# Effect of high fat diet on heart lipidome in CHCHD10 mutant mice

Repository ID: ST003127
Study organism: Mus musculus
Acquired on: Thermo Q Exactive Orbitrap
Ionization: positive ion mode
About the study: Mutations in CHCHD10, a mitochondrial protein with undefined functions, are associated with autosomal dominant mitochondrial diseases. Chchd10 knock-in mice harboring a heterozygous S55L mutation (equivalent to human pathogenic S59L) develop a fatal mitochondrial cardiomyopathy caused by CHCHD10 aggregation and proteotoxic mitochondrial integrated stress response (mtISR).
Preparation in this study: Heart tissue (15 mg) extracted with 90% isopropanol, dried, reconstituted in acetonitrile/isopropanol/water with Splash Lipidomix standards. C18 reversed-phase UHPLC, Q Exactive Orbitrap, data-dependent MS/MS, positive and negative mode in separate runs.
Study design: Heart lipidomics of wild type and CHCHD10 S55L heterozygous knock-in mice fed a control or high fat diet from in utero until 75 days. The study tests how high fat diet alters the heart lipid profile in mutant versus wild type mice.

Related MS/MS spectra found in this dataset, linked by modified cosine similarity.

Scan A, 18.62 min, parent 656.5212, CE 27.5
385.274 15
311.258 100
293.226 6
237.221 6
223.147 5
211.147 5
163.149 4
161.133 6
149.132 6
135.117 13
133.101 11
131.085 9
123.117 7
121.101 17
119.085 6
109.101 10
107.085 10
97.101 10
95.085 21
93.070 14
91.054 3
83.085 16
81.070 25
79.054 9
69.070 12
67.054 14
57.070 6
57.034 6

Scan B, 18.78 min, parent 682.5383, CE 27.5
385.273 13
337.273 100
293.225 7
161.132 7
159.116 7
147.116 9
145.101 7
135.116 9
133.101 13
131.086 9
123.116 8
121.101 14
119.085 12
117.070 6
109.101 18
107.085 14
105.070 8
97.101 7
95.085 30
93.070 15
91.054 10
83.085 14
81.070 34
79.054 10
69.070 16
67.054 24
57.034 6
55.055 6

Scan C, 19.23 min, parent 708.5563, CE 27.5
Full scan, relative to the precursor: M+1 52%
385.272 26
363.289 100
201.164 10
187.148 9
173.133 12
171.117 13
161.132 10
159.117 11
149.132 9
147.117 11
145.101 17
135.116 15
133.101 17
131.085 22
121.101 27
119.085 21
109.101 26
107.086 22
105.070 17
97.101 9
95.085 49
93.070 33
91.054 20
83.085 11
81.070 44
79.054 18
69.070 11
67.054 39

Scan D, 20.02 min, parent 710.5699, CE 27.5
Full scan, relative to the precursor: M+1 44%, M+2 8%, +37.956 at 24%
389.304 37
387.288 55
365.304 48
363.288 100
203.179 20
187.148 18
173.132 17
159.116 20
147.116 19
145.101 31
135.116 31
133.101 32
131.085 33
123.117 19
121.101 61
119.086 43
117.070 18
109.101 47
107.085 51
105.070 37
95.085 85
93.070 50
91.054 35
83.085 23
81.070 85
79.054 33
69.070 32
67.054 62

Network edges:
D - C: 2.014 (+H2)
C - B: 26.018 (+C2H2)
B - A: 26.017 (+C2H2)

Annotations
D: Likely formula C45H72O5 ([M+NH4]+, ion C45H76NO5+). Likely class: Glycerolipids. Estimated probability 0.94.
C: Fragment formulas: 363.289 C23H39O3+, 95.085 C7H11+, 81.070 C6H9+. Likely formula C45H70O5 ([M+NH4]+, ion C45H74NO5+). Likely class: Glycerolipids. Estimated probability 0.96.
B: Lipid: DG 18:2_22:6 (C43H68O5, [M+NH4]+).
A: Peaks explained: 385.274 C25H37O3+, 311.258 C19H35O3+, 121.101 C9H13+, 95.085 C7H11+, 83.085 C6H11+, 81.070 C6H9+. Likely formula C41H66O5 ([M+NH4]+, ion C41H70NO5+). Likely class: Glycerolipids. Estimated probability 0.98.
